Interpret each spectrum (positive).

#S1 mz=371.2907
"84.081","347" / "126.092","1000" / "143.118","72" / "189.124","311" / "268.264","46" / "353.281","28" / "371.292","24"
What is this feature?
Ion C20H39N2O4+, likely [M+H]+ of C20H38N2O4; structure open. Class: Carboxylic acids and derivatives. Elutes at 5.6 min.
Structure candidates for C20H38N2O4 [M+H]+, most likely first: 2-acetamido-6-(dodecanoylamino)hexanoic acid, CCCCCCCCCCCC(=O)NCCCCC(NC(C)=O)C(=O)O (0.35) | CCCCCCCCCCCC(=O)NC(CCCCNC(C)=O)C(=O)O (in silico) (0.15) | not listed (0.50)
Peak assignments: 371.292 = C20H39N2O4+ precursor | 268.264 = C17H34NO+ | 189.124 = C8H17N2O3+ | 143.118 = C7H15N2O+ | 126.092 = C7H12NO+ | 84.081 = C5H10N+

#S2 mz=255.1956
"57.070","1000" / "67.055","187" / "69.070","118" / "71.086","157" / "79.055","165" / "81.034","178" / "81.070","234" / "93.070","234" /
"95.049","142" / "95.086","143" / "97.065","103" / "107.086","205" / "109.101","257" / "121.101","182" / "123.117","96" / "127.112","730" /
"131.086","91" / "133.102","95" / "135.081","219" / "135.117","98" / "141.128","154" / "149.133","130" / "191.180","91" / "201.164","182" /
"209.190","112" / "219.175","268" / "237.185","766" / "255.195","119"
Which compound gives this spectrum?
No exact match. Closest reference: 8-hydroxy-8-(3-octyloxiran-2-yl)octanoic acid, CCCCCCCCC1OC1C(O)CCCCCCC(=O)O ([M+H-H2O]+ 297.2424), shifted by -42.0470 (-C3H6). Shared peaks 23, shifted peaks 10. Ion formula C15H27O3+. The scaffold is a hypothesis. Elutes at 5.3 min.
Peak assignments: 255.195 = C15H27O3+ precursor | 237.185 = C15H25O2+ | 219.175 = C15H23O+ | 209.190 = C14H25O+ | 201.164 = C15H21+ | 191.180 = C14H23+ | 149.133 = C11H17+ | 141.128 = C9H17O+ | 135.117 = C10H15+ | 131.086 = C10H11+ | 123.117 = C9H15+ | 121.101 = C9H13+ | 109.101 = C8H13+ | 107.086 = C8H11+ | 97.065 = C6H9O+ | 95.086 = C7H11+ | 93.070 = C7H9+ | 81.070 = C6H9+ | 81.034 = C5H5O+ | 79.055 = C6H7+ | 71.086 = C5H11+ | 69.070 = C5H9+ | 67.055 = C5H7+ | 57.070 = C4H9+

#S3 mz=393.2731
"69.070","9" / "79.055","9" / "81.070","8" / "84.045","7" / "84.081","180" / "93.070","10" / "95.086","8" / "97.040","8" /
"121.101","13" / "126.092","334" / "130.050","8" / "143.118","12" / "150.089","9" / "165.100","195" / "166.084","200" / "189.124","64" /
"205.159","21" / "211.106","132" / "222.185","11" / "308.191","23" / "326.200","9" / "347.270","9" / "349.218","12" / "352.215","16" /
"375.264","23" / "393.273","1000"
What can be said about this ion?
Ion C20H38N2NaO4+, likely [M+Na]+ of C20H38N2O4; structure open. Class: Carboxylic acids and derivatives. Elutes at 5.6 min.
Structure candidates for C20H38N2O4 [M+Na]+, most likely first: CCCCCCCCCCCC(=O)NC(CCCCNC(C)=O)C(=O)O (in silico) (0.21) | not listed (0.79)
Peak assignments: 393.273 = C20H38N2NaO4+ precursor | 211.106 = C8H16N2NaO3+ | 205.159 = C14H21O+ | 189.124 = C8H17N2O3+ | 166.084 = C7H13NNaO2+ | 165.100 = C7H14N2NaO+ | 126.092 = C7H12NO+ | 84.081 = C5H10N+

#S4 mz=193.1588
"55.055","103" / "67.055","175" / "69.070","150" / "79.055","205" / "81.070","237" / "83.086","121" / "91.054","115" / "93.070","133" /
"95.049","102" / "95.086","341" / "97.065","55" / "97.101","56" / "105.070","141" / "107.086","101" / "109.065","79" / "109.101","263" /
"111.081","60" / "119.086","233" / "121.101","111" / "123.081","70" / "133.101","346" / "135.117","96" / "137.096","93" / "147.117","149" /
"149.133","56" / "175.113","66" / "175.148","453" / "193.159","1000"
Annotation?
Composition C13H21O+; not identified further. Elutes at 5.5 min.
Peak assignments: 193.159 = C13H21O+ precursor | 175.148 = C13H19+ | 149.133 = C11H17+ | 147.117 = C11H15+ | 137.096 = C9H13O+ | 135.117 = C10H15+ | 133.101 = C10H13+ | 123.081 = C8H11O+ | 121.101 = C9H13+ | 119.086 = C9H11+ | 111.081 = C7H11O+ | 109.101 = C8H13+ | 109.065 = C7H9O+ | 107.086 = C8H11+ | 105.070 = C8H9+ | 97.101 = C7H13+ | 97.065 = C6H9O+ | 95.086 = C7H11+ | 95.049 = C6H7O+ | 93.070 = C7H9+ | 91.054 = C7H7+ | 83.086 = C6H11+ | 81.070 = C6H9+ | 79.055 = C6H7+ | 69.070 = C5H9+ | 67.055 = C5H7+ | 55.055 = C4H7+

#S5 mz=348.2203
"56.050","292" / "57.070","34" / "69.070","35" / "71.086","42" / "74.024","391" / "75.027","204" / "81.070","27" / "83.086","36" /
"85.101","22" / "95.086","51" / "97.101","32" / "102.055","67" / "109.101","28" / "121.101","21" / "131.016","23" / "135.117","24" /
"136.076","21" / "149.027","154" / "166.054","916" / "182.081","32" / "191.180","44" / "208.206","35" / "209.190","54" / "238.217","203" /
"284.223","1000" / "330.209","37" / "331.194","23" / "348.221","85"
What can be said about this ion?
Ion C17H34NO4S+, likely [M+H]+ of C17H33NO4S; structure open. Class: Carboxylic acids and derivatives. Elutes at 5.3 min.
Peak assignments: 348.221 = C17H34NO4S+ precursor | 284.223 = C16H30NO3+ | 238.217 = C15H28NO+ | 209.190 = C14H25O+ | 191.180 = C14H23+ | 166.054 = C5H12NO3S+ | 149.027 = C5H9O3S+ | 102.055 = C4H8NO2+ | 95.086 = C7H11+ | 75.027 = C3H7S+ | 74.024 = C2H4NO2+ | 71.086 = C5H11+ | 56.050 = C3H6N+

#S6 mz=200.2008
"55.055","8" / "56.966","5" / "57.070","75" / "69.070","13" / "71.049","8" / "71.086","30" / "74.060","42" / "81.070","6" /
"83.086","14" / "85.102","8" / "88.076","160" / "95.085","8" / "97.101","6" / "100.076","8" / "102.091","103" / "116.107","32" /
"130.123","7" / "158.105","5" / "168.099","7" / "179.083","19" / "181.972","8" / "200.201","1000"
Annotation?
Ion C12H26NO+, likely [M+H]+ of C12H25NO; structure open. Class: Fatty Acyls. Elutes at 5.3 min.
Structure candidates for C12H25NO [M+H]+, most likely first: Dodecanamide, CCCCCCCCCCCC(N)=O (0.60) | not listed (0.40)
Peak assignments: 200.201 = C12H26NO+ precursor | 130.123 = C7H16NO+ | 116.107 = C6H14NO+ | 102.091 = C5H12NO+ | 100.076 = C5H10NO+ | 95.085 = C7H11+ | 88.076 = C4H10NO+ | 85.102 = C6H13+ | 83.086 = C6H11+ | 74.060 = C3H8NO+ | 71.086 = C5H11+ | 71.049 = C4H7O+ | 69.070 = C5H9+ | 57.070 = C4H9+ | 55.055 = C4H7+

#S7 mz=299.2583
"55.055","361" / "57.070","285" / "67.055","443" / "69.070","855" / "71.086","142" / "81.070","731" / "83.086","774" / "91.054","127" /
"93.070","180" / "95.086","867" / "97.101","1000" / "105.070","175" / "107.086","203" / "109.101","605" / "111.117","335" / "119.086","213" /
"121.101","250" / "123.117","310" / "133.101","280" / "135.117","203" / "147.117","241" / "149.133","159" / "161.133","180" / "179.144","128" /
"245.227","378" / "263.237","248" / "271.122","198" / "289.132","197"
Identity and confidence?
Composition C18H35O3+; not identified further. Elutes at 5.4 min.
Peak assignments: 263.237 = C18H31O+ | 245.227 = C18H29+ | 161.133 = C12H17+ | 149.133 = C11H17+ | 147.117 = C11H15+ | 135.117 = C10H15+ | 133.101 = C10H13+ | 123.117 = C9H15+ | 121.101 = C9H13+ | 119.086 = C9H11+ | 111.117 = C8H15+ | 109.101 = C8H13+ | 107.086 = C8H11+ | 105.070 = C8H9+ | 97.101 = C7H13+ | 95.086 = C7H11+ | 93.070 = C7H9+ | 91.054 = C7H7+ | 83.086 = C6H11+ | 81.070 = C6H9+ | 71.086 = C5H11+ | 69.070 = C5H9+ | 67.055 = C5H7+ | 57.070 = C4H9+ | 55.055 = C4H7+

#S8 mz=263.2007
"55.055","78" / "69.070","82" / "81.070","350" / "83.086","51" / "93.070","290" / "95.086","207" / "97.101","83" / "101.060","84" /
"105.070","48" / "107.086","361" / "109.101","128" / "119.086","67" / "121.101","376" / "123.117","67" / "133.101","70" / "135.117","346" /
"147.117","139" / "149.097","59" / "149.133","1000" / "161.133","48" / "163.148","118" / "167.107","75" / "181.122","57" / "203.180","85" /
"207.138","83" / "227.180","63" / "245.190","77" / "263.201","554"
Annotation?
Composition C17H27O2+; not identified further. Elutes at 5.4 min.
Peak assignments: 263.201 = C17H27O2+ precursor | 245.190 = C17H25O+ | 227.180 = C17H23+ | 207.138 = C13H19O2+ | 203.180 = C15H23+ | 181.122 = C11H17O2+ | 167.107 = C10H15O2+ | 163.148 = C12H19+ | 161.133 = C12H17+ | 149.133 = C11H17+ | 149.097 = C10H13O+ | 147.117 = C11H15+ | 135.117 = C10H15+ | 133.101 = C10H13+ | 123.117 = C9H15+ | 121.101 = C9H13+ | 119.086 = C9H11+ | 109.101 = C8H13+ | 107.086 = C8H11+ | 105.070 = C8H9+ | 101.060 = C5H9O2+ | 97.101 = C7H13+ | 95.086 = C7H11+ | 93.070 = C7H9+ | 83.086 = C6H11+ | 81.070 = C6H9+ | 69.070 = C5H9+ | 55.055 = C4H7+

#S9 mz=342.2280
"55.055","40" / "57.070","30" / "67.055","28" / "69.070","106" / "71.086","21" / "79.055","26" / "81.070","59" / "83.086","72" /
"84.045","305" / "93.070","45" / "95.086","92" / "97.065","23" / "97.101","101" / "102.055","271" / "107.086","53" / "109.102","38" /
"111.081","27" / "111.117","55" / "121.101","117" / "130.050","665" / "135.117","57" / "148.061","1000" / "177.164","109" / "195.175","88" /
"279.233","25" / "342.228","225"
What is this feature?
Composition C18H32NO5+; not identified further. Class: Carboxylic acids and derivatives. Elutes at 5.6 min.
Peak assignments: 342.228 = C18H32NO5+ precursor | 195.175 = C13H23O+ | 177.164 = C13H21+ | 148.061 = C5H10NO4+ | 135.117 = C10H15+ | 130.050 = C5H8NO3+ | 121.101 = C9H13+ | 111.117 = C8H15+ | 107.086 = C8H11+ | 102.055 = C4H8NO2+ | 97.101 = C7H13+ | 95.086 = C7H11+ | 93.070 = C7H9+ | 84.045 = C4H6NO+ | 83.086 = C6H11+ | 81.070 = C6H9+ | 69.070 = C5H9+ | 55.055 = C4H7+

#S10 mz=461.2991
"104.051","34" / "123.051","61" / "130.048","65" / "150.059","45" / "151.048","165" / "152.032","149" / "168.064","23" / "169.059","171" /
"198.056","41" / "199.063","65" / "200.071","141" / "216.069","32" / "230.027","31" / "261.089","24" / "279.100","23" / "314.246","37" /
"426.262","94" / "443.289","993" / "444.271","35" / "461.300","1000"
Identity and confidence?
Ion C24H42N2NaO5+, likely [M+Na]+ of C24H42N2O5; structure open. Class: Carboxylic acids and derivatives. Elutes at 5.7 min.
Peak assignments: 461.300 = C24H42N2NaO5+ precursor | 443.289 = C24H40N2NaO4+ | 200.071 = C12H10NO2+ | 198.056 = C12H8NO2+ | 169.059 = C5H10N2NaO3+ | 152.032 = C5H7NNaO3+ | 151.048 = C5H8N2NaO2+ | 130.048 = C3H9NNaO3+

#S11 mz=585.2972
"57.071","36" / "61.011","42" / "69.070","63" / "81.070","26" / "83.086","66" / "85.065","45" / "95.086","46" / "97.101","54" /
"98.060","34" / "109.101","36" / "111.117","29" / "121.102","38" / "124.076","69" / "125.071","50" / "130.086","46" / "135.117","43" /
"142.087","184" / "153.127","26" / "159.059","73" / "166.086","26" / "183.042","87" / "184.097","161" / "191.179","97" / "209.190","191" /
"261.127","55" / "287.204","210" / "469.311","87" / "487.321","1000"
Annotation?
Ion C25H50N2O9PS+, likely [M+H]+ of C25H49N2O9PS; structure open. Elutes at 5.6 min.
Structure candidates for C25H49N2O9PS [M+H]+, most likely first: CCCCCCCCCCCC(O)CC(=O)SCCNC(=O)CCNC(=O)C(O)C(C)(C)COP(=O)(O)O (0.15) | CC(C)(COP(=O)(O)O)C(O)C(=O)NCCC(=O)NCCSC(=O)CCCCCCCCCCCCCO (in silico) (0.11) | not listed (0.74)
Peak assignments: 487.321 = C25H47N2O5S+ | 469.311 = C23H50O5PS+ | 287.204 = C16H31O2S+ | 209.190 = C14H25O+ | 191.179 = C14H23+ | 184.097 = C9H14NO3+ | 183.042 = C5H12O5P+ | 159.059 = C6H11N2OS+ | 142.087 = C7H12NO2+ | 135.117 = C10H15+ | 130.086 = C6H12NO2+ | 125.071 = C6H9N2O+ | 124.076 = C7H10NO+ | 97.101 = C7H13+ | 95.086 = C7H11+ | 85.065 = C5H9O+ | 83.086 = C6H11+ | 69.070 = C5H9+ | 61.011 = C2H5S+

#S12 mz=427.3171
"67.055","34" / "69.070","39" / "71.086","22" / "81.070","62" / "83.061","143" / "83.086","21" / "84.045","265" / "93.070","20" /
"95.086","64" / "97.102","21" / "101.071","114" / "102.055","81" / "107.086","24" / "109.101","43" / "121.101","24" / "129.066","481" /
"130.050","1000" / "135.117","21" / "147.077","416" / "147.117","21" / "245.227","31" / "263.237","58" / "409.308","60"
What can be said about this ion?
Ion C23H43N2O5+, likely [M+H]+ of C23H42N2O5; structure open. Class: Carboxylic acids and derivatives. Elutes at 5.5 min.
Peak assignments: 409.308 = C23H41N2O4+ | 263.237 = C18H31O+ | 147.077 = C5H11N2O3+ | 130.050 = C5H8NO3+ | 129.066 = C5H9N2O2+ | 109.101 = C8H13+ | 102.055 = C4H8NO2+ | 101.071 = C4H9N2O+ | 95.086 = C7H11+ | 84.045 = C4H6NO+ | 83.061 = C4H7N2+ | 81.070 = C6H9+

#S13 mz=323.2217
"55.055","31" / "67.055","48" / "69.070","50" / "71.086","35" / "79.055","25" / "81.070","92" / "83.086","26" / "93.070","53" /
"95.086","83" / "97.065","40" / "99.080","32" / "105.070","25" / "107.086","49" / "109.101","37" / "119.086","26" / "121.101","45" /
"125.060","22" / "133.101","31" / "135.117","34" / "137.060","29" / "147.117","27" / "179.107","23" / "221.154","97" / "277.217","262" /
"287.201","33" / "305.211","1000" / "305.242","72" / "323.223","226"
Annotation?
Composition C19H31O4+; not identified further. Elutes at 5.5 min.
Peak assignments: 323.223 = C19H31O4+ precursor | 305.211 = C19H29O3+ | 277.217 = C18H29O2+ | 221.154 = C14H21O2+ | 121.101 = C9H13+ | 107.086 = C8H11+ | 95.086 = C7H11+ | 93.070 = C7H9+ | 81.070 = C6H9+ | 69.070 = C5H9+ | 67.055 = C5H7+

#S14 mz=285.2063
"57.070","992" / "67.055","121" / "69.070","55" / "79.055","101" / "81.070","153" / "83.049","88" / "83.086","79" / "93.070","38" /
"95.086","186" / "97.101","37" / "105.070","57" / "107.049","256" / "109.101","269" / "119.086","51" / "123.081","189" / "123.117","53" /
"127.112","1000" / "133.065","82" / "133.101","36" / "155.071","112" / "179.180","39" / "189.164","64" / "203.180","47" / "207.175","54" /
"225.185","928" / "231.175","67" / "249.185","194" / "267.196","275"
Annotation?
Composition C16H29O4+; not identified further. Elutes at 5.6 min.
Peak assignments: 267.196 = C16H27O3+ | 249.185 = C16H25O2+ | 231.175 = C16H23O+ | 225.185 = C14H25O2+ | 207.175 = C14H23O+ | 203.180 = C15H23+ | 189.164 = C14H21+ | 155.071 = C8H11O3+ | 133.065 = C9H9O+ | 127.112 = C8H15O+ | 123.117 = C9H15+ | 123.081 = C8H11O+ | 119.086 = C9H11+ | 109.101 = C8H13+ | 107.049 = C7H7O+ | 105.070 = C8H9+ | 95.086 = C7H11+ | 83.086 = C6H11+ | 83.049 = C5H7O+ | 81.070 = C6H9+ | 79.055 = C6H7+ | 69.070 = C5H9+ | 67.055 = C5H7+ | 57.070 = C4H9+

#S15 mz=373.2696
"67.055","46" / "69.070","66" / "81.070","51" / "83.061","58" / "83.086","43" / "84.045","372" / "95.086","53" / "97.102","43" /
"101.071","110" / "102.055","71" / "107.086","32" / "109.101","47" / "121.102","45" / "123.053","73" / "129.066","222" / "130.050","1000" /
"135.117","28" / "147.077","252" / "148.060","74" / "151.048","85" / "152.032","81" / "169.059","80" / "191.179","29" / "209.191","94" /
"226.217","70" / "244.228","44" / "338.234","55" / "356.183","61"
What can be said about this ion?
Ion C19H37N2O5+, likely [M+H]+ of C19H36N2O5; structure open. Class: Carboxylic acids and derivatives. Elutes at 5.4 min.
Structure candidates for C19H36N2O5 [M+H]+, most likely first: 3-hydroxytetradecanoyl glutamine, CCCCCCCCCCCC(O)CC(=O)NC(CCC(N)=O)C(=O)O (in silico) (0.12) | not listed (0.88)
Peak assignments: 338.234 = C19H32NO4+ | 244.228 = C14H30NO2+ | 226.217 = C14H28NO+ | 209.191 = C14H25O+ | 148.060 = C5H10NO4+ | 147.077 = C5H11N2O3+ | 130.050 = C5H8NO3+ | 129.066 = C5H9N2O2+ | 121.102 = C9H13+ | 109.101 = C8H13+ | 102.055 = C4H8NO2+ | 101.071 = C4H9N2O+ | 97.102 = C7H13+ | 95.086 = C7H11+ | 84.045 = C4H6NO+ | 83.086 = C6H11+ | 83.061 = C4H7N2+ | 81.070 = C6H9+ | 69.070 = C5H9+ | 67.055 = C5H7+

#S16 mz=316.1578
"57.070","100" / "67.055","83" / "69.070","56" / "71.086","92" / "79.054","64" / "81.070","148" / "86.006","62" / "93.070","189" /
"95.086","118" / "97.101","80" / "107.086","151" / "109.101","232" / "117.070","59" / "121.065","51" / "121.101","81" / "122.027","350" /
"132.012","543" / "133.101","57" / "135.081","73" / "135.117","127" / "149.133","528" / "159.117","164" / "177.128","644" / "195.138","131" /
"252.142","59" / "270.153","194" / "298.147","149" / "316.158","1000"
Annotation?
Composition C15H26NO4S+; not identified further. Class: Carboxylic acids and derivatives. Elutes at 5.4 min.
Peak assignments: 316.158 = C15H26NO4S+ precursor | 298.147 = C15H24NO3S+ | 270.153 = C14H24NO2S+ | 252.142 = C14H22NOS+ | 195.138 = C12H19O2+ | 177.128 = C12H17O+ | 159.117 = C12H15+ | 149.133 = C11H17+ | 135.117 = C10H15+ | 135.081 = C9H11O+ | 133.101 = C10H13+ | 132.012 = C4H6NO2S+ | 122.027 = C3H8NO2S+ | 121.101 = C9H13+ | 121.065 = C8H9O+ | 117.070 = C9H9+ | 109.101 = C8H13+ | 107.086 = C8H11+ | 97.101 = C7H13+ | 95.086 = C7H11+ | 93.070 = C7H9+ | 86.006 = C3H4NS+ | 81.070 = C6H9+ | 79.054 = C6H7+ | 71.086 = C5H11+ | 69.070 = C5H9+ | 67.055 = C5H7+ | 57.070 = C4H9+

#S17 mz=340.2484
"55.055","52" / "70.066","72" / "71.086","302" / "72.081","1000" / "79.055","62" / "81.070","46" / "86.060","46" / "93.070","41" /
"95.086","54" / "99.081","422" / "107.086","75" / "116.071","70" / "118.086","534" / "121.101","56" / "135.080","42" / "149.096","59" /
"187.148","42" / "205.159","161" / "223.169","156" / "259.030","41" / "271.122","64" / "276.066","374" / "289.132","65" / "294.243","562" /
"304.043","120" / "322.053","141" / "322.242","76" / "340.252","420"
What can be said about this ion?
Ion C19H34NO4+, likely [M+H]+ of C19H33NO4; structure open. Class: Carboxylic acids and derivatives. Elutes at 5.5 min.
Peak assignments: 340.252 = C19H34NO4+ precursor | 294.243 = C18H32NO2+ | 223.169 = C14H23O2+ | 205.159 = C14H21O+ | 149.096 = C10H13O+ | 135.080 = C9H11O+ | 121.101 = C9H13+ | 118.086 = C5H12NO2+ | 116.071 = C5H10NO2+ | 107.086 = C8H11+ | 99.081 = C6H11O+ | 95.086 = C7H11+ | 93.070 = C7H9+ | 86.060 = C4H8NO+ | 81.070 = C6H9+ | 79.055 = C6H7+ | 72.081 = C4H10N+ | 71.086 = C5H11+ | 70.066 = C4H8N+ | 55.055 = C4H7+

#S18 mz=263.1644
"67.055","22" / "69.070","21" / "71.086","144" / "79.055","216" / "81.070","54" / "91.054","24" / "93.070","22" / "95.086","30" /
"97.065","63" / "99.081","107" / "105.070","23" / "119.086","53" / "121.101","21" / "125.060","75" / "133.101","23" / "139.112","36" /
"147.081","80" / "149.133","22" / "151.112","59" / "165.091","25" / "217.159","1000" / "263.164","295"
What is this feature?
Composition C16H23O3+; not identified further. Elutes at 5.6 min.
Peak assignments: 263.164 = C16H23O3+ precursor | 217.159 = C15H21O+ | 151.112 = C10H15O+ | 147.081 = C10H11O+ | 125.060 = C7H9O2+ | 119.086 = C9H11+ | 99.081 = C6H11O+ | 97.065 = C6H9O+ | 81.070 = C6H9+ | 79.055 = C6H7+ | 71.086 = C5H11+

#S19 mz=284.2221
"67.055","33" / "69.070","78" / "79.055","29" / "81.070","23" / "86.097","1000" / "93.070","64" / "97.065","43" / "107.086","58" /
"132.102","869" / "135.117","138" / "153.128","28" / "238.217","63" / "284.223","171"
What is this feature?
Ion C16H30NO3+, likely [M+H]+ of C16H29NO3; structure open. Class: Carboxylic acids and derivatives. Elutes at 5.7 min.
Peak assignments: 284.223 = C16H30NO3+ precursor | 238.217 = C15H28NO+ | 135.117 = C10H15+ | 132.102 = C6H14NO2+ | 107.086 = C8H11+ | 97.065 = C6H9O+ | 93.070 = C7H9+ | 86.097 = C5H12N+ | 69.070 = C5H9+

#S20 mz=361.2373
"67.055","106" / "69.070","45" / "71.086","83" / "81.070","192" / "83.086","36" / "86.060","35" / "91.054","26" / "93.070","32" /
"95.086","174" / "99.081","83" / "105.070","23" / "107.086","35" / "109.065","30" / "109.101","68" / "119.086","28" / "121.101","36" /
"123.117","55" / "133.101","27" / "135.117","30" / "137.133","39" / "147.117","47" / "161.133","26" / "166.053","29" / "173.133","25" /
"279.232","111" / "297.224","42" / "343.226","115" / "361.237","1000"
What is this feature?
Composition C22H33O4+; not identified further. Elutes at 5.3 min.
Peak assignments: 361.237 = C22H33O4+ precursor | 279.232 = C18H31O2+ | 173.133 = C13H17+ | 161.133 = C12H17+ | 147.117 = C11H15+ | 137.133 = C10H17+ | 135.117 = C10H15+ | 133.101 = C10H13+ | 123.117 = C9H15+ | 121.101 = C9H13+ | 119.086 = C9H11+ | 109.101 = C8H13+ | 109.065 = C7H9O+ | 107.086 = C8H11+ | 105.070 = C8H9+ | 99.081 = C6H11O+ | 95.086 = C7H11+ | 93.070 = C7H9+ | 91.054 = C7H7+ | 83.086 = C6H11+ | 81.070 = C6H9+ | 71.086 = C5H11+ | 69.070 = C5H9+ | 67.055 = C5H7+

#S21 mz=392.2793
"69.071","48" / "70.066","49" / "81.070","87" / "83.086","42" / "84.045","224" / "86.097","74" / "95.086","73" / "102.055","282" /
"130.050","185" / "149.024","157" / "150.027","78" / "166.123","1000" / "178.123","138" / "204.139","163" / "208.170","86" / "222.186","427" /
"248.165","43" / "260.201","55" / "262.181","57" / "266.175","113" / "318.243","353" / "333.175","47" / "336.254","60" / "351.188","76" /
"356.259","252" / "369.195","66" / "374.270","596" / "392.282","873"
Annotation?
Composition C23H38NO4+; not identified further. Elutes at 5.5 min.
Peak assignments: 392.282 = C23H38NO4+ precursor | 374.270 = C23H36NO3+ | 356.259 = C23H34NO2+ | 336.254 = C20H34NO3+ | 318.243 = C20H32NO2+ | 266.175 = C15H24NO3+ | 262.181 = C16H24NO2+ | 260.201 = C17H26NO+ | 248.165 = C15H22NO2+ | 222.186 = C14H24NO+ | 208.170 = C13H22NO+ | 204.139 = C13H18NO+ | 178.123 = C11H16NO+ | 166.123 = C10H16NO+ | 149.024 = C8H5O3+ | 130.050 = C5H8NO3+ | 102.055 = C4H8NO2+ | 95.086 = C7H11+ | 86.097 = C5H12N+ | 84.045 = C4H6NO+ | 83.086 = C6H11+ | 81.070 = C6H9+ | 70.066 = C4H8N+ | 69.071 = C5H9+

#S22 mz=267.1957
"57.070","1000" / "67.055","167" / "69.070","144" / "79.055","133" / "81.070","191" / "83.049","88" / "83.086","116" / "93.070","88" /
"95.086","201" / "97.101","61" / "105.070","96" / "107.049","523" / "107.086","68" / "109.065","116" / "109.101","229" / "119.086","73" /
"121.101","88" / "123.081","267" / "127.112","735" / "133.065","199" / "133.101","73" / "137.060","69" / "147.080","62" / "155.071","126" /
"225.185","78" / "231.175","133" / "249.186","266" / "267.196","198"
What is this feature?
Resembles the [M+H]+ spectrum of Koninginin A (CCCCCCC1OC23OC1CCC2C(O)CCC3O, m/z 285.2060); the precursor differs by -H2O. (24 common, 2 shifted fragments) Ion formula C16H27O3+. The scaffold is a hypothesis. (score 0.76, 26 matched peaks). Elutes at 5.6 min.
Peak assignments: 267.196 = C16H27O3+ precursor | 249.186 = C16H25O2+ | 231.175 = C16H23O+ | 133.101 = C10H13+ | 133.065 = C9H9O+ | 127.112 = C8H15O+ | 123.081 = C8H11O+ | 119.086 = C9H11+ | 109.101 = C8H13+ | 109.065 = C7H9O+ | 107.086 = C8H11+ | 107.049 = C7H7O+ | 105.070 = C8H9+ | 95.086 = C7H11+ | 93.070 = C7H9+ | 81.070 = C6H9+ | 79.055 = C6H7+ | 69.070 = C5H9+ | 67.055 = C5H7+ | 57.070 = C4H9+

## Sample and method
Species named by the depositors: Bacteria
Instrument: Q Exactive
Study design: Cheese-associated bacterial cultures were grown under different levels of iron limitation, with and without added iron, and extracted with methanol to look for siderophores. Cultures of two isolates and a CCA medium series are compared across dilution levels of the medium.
Strain: JB182
Treatment: iron added
Project: Cheese culture extracts 20190516
Keywords: cheese, bacteria, siderophore
